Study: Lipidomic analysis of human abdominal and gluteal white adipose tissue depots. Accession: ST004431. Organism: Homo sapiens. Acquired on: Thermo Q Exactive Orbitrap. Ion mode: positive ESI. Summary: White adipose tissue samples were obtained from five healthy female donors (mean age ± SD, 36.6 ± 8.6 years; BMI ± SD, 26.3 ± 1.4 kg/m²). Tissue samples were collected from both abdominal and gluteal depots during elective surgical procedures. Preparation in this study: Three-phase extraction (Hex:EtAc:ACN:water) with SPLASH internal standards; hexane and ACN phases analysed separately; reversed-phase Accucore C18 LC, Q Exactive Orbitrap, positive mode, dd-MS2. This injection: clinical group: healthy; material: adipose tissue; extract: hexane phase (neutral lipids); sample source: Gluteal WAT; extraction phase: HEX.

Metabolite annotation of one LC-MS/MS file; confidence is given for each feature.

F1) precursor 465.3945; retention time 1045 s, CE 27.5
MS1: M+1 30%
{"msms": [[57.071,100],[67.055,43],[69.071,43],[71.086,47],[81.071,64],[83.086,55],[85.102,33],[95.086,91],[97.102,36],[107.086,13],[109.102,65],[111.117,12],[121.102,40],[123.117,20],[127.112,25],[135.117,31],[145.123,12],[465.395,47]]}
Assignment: Composition C29H53O4+; not identified further. Class: Glycerolipids. Estimated probability 0.96.
Annotated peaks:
  465.395: C29H53O4+ precursor
  145.123: C8H17O2+
  127.112: C8H15O+
  111.117: C8H15+
  109.102: C8H13+
  107.086: C8H11+
  97.102: C7H13+
  95.086: C7H11+
  85.102: C6H13+
  83.086: C6H11+
  81.071: C6H9+
  71.086: C5H11+
  69.071: C5H9+
  67.055: C5H7+
  57.071: C4H9+

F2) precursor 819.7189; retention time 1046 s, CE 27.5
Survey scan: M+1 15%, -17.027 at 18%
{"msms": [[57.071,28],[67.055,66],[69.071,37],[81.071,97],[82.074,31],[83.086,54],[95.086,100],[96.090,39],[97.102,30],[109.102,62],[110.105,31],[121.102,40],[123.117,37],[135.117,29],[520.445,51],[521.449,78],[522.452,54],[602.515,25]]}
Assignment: Composition C50H95N2O6+; not identified further. Another ion of the same compound would help confirm this. Estimated probability 0.92.
Annotated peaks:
  109.102: C8H13+
  97.102: C7H13+
  95.086: C7H11+
  83.086: C6H11+
  81.071: C6H9+
  69.071: C5H9+
  67.055: C5H7+
  57.071: C4H9+

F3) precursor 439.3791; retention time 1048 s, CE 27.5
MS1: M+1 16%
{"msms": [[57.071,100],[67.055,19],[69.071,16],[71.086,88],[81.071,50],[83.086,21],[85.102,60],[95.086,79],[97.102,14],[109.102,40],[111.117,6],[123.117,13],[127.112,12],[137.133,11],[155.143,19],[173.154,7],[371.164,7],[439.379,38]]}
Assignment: Composition C27H51O4+; not identified further. Class: Glycerolipids. Estimated probability 0.98.
Annotated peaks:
  439.379: C27H51O4+ precursor
  173.154: C10H21O2+
  155.143: C10H19O+
  137.133: C10H17+
  127.112: C8H15O+
  111.117: C8H15+
  109.102: C8H13+
  97.102: C7H13+
  95.086: C7H11+
  85.102: C6H13+
  83.086: C6H11+
  81.071: C6H9+
  71.086: C5H11+
  69.071: C5H9+
  67.055: C5H7+
  57.071: C4H9+

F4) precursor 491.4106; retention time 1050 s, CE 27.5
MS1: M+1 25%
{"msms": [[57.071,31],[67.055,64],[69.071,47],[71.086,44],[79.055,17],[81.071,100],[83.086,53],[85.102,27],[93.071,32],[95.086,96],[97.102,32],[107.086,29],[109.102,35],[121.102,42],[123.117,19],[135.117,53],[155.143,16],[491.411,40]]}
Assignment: Composition C31H55O4+; not identified further. Class: Glycerolipids. Estimated probability 1.00.
Annotated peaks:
  491.411: C31H55O4+ precursor
  155.143: C10H19O+
  109.102: C8H13+
  107.086: C8H11+
  97.102: C7H13+
  95.086: C7H11+
  93.071: C7H9+
  85.102: C6H13+
  83.086: C6H11+
  81.071: C6H9+
  79.055: C6H7+
  71.086: C5H11+
  69.071: C5H9+
  67.055: C5H7+
  57.071: C4H9+

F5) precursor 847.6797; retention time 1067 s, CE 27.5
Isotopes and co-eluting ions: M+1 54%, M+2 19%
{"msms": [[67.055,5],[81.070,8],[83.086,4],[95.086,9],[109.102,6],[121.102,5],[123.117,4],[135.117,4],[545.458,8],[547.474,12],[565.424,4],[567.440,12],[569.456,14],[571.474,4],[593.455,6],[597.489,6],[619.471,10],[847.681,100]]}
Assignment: Best ion formula, uncertain: C53H92NaO6+.
Annotated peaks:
  847.681: C53H92NaO6+ precursor
  619.471: C39H64NaO4+
  593.455: C37H62NaO4+
  569.456: C35H62NaO4+
  567.440: C35H60NaO4+
  565.424: C35H58NaO4+
  109.102: C8H13+
  95.086: C7H11+
  83.086: C6H11+
  81.070: C6H9+
  67.055: C5H7+

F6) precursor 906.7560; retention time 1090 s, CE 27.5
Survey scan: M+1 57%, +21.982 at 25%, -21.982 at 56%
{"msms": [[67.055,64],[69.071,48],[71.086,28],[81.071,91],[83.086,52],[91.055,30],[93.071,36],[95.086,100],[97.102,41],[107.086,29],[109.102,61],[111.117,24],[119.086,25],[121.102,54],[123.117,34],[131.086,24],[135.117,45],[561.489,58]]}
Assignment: Ion C58H100NO6+, likely [M+NH4]+ of C58H96O6; structure open. Class: Glycerolipids. Estimated probability 0.97.
Annotated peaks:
  561.489: C36H65O4+
  131.086: C10H11+
  119.086: C9H11+
  111.117: C8H15+
  109.102: C8H13+
  107.086: C8H11+
  97.102: C7H13+
  95.086: C7H11+
  93.071: C7H9+
  91.055: C7H7+
  83.086: C6H11+
  81.071: C6H9+
  71.086: C5H11+
  69.071: C5H9+
  67.055: C5H7+

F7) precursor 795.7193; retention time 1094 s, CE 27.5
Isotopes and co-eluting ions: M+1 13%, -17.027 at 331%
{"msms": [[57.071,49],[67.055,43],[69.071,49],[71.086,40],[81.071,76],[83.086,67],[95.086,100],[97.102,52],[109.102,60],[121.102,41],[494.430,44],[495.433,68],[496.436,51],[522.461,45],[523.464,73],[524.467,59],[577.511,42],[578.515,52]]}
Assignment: Composition C48H95N2O6+; not identified further. Another ion of the same compound would help confirm this. Estimated probability 0.97.
Annotated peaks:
  577.511: C36H67NO4+•
  109.102: C8H13+
  97.102: C7H13+
  95.086: C7H11+
  83.086: C6H11+
  81.071: C6H9+
  71.086: C5H11+
  69.071: C5H9+
  67.055: C5H7+
  57.071: C4H9+

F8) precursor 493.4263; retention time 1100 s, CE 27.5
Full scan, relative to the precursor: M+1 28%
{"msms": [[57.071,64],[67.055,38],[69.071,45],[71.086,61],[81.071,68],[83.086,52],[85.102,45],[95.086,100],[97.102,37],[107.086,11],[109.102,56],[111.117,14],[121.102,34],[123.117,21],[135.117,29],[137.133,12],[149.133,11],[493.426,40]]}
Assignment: Composition C31H57O4+; not identified further. Class: Glycerolipids. May be an in-source fragment. Estimated probability 1.00.
Annotated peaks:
  493.426: C31H57O4+ precursor
  137.133: C10H17+
  111.117: C8H15+
  109.102: C8H13+
  107.086: C8H11+
  97.102: C7H13+
  95.086: C7H11+
  85.102: C6H13+
  83.086: C6H11+
  81.071: C6H9+
  71.086: C5H11+
  69.071: C5H9+
  67.055: C5H7+
  57.071: C4H9+

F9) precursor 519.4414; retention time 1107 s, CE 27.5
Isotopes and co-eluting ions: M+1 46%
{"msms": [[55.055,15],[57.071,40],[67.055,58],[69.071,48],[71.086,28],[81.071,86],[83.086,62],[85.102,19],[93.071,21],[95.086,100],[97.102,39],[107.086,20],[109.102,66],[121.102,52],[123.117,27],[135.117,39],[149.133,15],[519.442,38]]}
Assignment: Composition C33H59O4+; not identified further. Class: Glycerolipids. Estimated probability 0.93.
Annotated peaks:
  519.442: C33H59O4+ precursor
  109.102: C8H13+
  107.086: C8H11+
  97.102: C7H13+
  95.086: C7H11+
  93.071: C7H9+
  85.102: C6H13+
  83.086: C6H11+
  81.071: C6H9+
  71.086: C5H11+
  69.071: C5H9+
  67.055: C5H7+
  57.071: C4H9+
  55.055: C4H7+

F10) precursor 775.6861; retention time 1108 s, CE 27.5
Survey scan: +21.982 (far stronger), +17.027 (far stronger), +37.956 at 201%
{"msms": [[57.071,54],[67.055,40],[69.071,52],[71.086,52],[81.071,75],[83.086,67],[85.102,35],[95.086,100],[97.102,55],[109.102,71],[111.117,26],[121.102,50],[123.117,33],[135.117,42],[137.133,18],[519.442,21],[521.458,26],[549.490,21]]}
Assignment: Ion C49H91O6+, likely [M+H]+ of C49H90O6; structure open. Class: Glycerolipids. Estimated probability 0.95.
Annotated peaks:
  549.490: C35H65O4+
  521.458: C33H61O4+
  519.442: C33H59O4+
  137.133: C10H17+
  111.117: C8H15+
  109.102: C8H13+
  97.102: C7H13+
  95.086: C7H11+
  85.102: C6H13+
  83.086: C6H11+
  81.071: C6H9+
  71.086: C5H11+
  69.071: C5H9+
  67.055: C5H7+
  57.071: C4H9+

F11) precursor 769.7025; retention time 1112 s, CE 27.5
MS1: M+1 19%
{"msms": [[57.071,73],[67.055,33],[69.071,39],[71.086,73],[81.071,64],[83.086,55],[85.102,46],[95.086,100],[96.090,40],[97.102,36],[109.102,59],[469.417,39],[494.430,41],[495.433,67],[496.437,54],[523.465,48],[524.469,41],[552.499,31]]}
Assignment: Composition C46H93N2O6+; not identified further. Another ion of the same compound would help confirm this. Estimated probability 0.94.
Annotated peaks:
  524.469: C32H62NO4+
  109.102: C8H13+
  97.102: C7H13+
  95.086: C7H11+
  85.102: C6H13+
  83.086: C6H11+
  81.071: C6H9+
  71.086: C5H11+
  69.071: C5H9+
  67.055: C5H7+
  57.071: C4H9+

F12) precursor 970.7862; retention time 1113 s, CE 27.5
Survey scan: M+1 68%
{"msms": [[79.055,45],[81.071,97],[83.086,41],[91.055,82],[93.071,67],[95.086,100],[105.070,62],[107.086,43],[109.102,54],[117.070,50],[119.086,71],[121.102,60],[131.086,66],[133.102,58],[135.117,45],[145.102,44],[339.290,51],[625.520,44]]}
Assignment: Composition C63H104NO6+; not identified further. Class: Glycerolipids. Estimated probability 1.00.
Annotated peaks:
  625.520: C41H69O4+
  145.102: C11H13+
  133.102: C10H13+
  131.086: C10H11+
  119.086: C9H11+
  117.070: C9H9+
  109.102: C8H13+
  107.086: C8H11+
  105.070: C8H9+
  95.086: C7H11+
  93.071: C7H9+
  91.055: C7H7+
  83.086: C6H11+
  81.071: C6H9+
  79.055: C6H7+

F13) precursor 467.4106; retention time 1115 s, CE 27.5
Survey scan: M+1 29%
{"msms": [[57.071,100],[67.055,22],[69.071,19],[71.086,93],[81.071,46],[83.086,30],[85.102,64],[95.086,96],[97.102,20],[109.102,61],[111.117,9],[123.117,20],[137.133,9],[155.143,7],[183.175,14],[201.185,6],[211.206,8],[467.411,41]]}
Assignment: Composition C29H55O4+; not identified further. Class: Glycerolipids. Estimated probability 1.00.
Annotated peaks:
  467.411: C29H55O4+ precursor
  211.206: C14H27O+
  201.185: C12H25O2+
  183.175: C12H23O+
  155.143: C10H19O+
  137.133: C10H17+
  111.117: C8H15+
  109.102: C8H13+
  97.102: C7H13+
  95.086: C7H11+
  85.102: C6H13+
  83.086: C6H11+
  81.071: C6H9+
  71.086: C5H11+
  69.071: C5H9+
  67.055: C5H7+
  57.071: C4H9+

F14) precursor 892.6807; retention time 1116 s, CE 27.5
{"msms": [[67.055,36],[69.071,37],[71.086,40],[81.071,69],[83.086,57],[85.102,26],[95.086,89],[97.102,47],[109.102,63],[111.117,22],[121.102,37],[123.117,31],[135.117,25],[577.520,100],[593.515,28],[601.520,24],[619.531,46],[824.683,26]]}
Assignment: Composition C54H95KNO6+; not identified further. Another ion of the same compound would help confirm this. Estimated probability 0.90.
Annotated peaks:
  824.683: C52H90NO6+ (C2H5K lost)
  619.531: C39H71O5+
  601.520: C39H69O4+
  593.515: C37H69O5+
  577.520: C37H69O4+
  111.117: C8H15+
  109.102: C8H13+
  97.102: C7H13+
  95.086: C7H11+
  85.102: C6H13+
  83.086: C6H11+
  81.071: C6H9+
  71.086: C5H11+
  69.071: C5H9+
  67.055: C5H7+

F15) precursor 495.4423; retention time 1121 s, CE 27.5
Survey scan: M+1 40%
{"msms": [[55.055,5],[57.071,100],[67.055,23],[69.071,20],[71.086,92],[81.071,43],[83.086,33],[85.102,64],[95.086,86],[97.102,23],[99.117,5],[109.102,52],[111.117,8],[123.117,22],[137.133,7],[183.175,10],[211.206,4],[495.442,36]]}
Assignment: Composition C31H59O4+; not identified further. Class: Glycerolipids. Estimated probability 1.00.
Annotated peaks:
  495.442: C31H59O4+ precursor
  211.206: C14H27O+
  183.175: C12H23O+
  137.133: C10H17+
  111.117: C8H15+
  109.102: C8H13+
  99.117: C7H15+
  97.102: C7H13+
  95.086: C7H11+
  85.102: C6H13+
  83.086: C6H11+
  81.071: C6H9+
  71.086: C5H11+
  69.071: C5H9+
  67.055: C5H7+
  57.071: C4H9+
  55.055: C4H7+

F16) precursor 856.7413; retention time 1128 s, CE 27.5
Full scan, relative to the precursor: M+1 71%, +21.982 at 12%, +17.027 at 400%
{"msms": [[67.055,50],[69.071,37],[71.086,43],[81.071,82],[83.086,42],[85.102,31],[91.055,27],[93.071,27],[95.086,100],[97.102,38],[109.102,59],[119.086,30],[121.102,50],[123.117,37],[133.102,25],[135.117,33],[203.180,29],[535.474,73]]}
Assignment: Best ion formula, uncertain: C54H98NO6+.
Annotated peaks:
  535.474: C34H63O4+
  203.180: C15H23+
  133.102: C10H13+
  119.086: C9H11+
  109.102: C8H13+
  97.102: C7H13+
  95.086: C7H11+
  93.071: C7H9+
  91.055: C7H7+
  85.102: C6H13+
  83.086: C6H11+
  81.071: C6H9+
  71.086: C5H11+
  69.071: C5H9+
  67.055: C5H7+

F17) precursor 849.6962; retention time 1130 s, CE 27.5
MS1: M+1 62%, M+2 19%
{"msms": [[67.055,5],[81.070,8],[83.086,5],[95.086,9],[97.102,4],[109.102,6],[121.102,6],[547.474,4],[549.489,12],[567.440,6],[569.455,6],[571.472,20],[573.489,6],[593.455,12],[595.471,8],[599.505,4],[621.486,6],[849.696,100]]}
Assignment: Best ion formula, uncertain: C53H94NaO6+.
Annotated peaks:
  849.696: C53H94NaO6+ precursor
  621.486: C39H66NaO4+
  595.471: C37H64NaO4+
  593.455: C37H62NaO4+
  571.472: C35H64NaO4+
  569.455: C35H62NaO4+
  567.440: C35H60NaO4+
  109.102: C8H13+
  97.102: C7H13+
  95.086: C7H11+
  83.086: C6H11+
  81.070: C6H9+
  67.055: C5H7+

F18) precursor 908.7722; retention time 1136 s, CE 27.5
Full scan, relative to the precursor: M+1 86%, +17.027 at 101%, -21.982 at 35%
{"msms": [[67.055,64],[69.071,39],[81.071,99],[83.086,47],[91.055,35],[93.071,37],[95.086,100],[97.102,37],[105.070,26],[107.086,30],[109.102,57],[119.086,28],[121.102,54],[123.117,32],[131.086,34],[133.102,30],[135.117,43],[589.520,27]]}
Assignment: Best ion formula, uncertain: C58H102NO6+.
Annotated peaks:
  589.520: C38H69O4+
  133.102: C10H13+
  131.086: C10H11+
  119.086: C9H11+
  109.102: C8H13+
  107.086: C8H11+
  105.070: C8H9+
  97.102: C7H13+
  95.086: C7H11+
  93.071: C7H9+
  91.055: C7H7+
  83.086: C6H11+
  81.071: C6H9+
  69.071: C5H9+
  67.055: C5H7+

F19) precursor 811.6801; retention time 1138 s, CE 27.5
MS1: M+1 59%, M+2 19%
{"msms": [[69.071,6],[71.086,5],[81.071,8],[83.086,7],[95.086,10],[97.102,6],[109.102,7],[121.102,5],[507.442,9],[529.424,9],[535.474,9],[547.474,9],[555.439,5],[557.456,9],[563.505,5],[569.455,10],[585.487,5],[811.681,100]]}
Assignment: Ion C50H92NaO6+, likely [M+Na]+ of C50H92O6; structure open. Class: Glycerolipids. Estimated probability 0.95.
Annotated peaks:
  811.681: C50H92NaO6+ precursor
  585.487: C36H66NaO4+
  569.455: C35H62NaO4+
  557.456: C34H62NaO4+
  555.439: C34H60NaO4+
  529.424: C32H58NaO4+
  109.102: C8H13+
  97.102: C7H13+
  95.086: C7H11+
  83.086: C6H11+
  81.071: C6H9+
  71.086: C5H11+
  69.071: C5H9+

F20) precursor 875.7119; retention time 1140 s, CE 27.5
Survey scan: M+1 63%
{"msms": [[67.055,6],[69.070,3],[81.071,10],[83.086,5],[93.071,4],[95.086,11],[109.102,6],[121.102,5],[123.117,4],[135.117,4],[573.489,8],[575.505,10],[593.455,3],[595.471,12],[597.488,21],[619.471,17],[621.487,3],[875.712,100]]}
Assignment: Ion C55H96NaO6+, likely [M+Na]+ of C55H96O6; structure open. Class: Glycerolipids. Estimated probability 0.95.
Annotated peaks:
  875.712: C55H96NaO6+ precursor
  621.487: C39H66NaO4+
  619.471: C39H64NaO4+
  597.488: C37H66NaO4+
  595.471: C37H64NaO4+
  593.455: C37H62NaO4+
  109.102: C8H13+
  95.086: C7H11+
  93.071: C7H9+
  83.086: C6H11+
  81.071: C6H9+
  69.070: C5H9+
  67.055: C5H7+
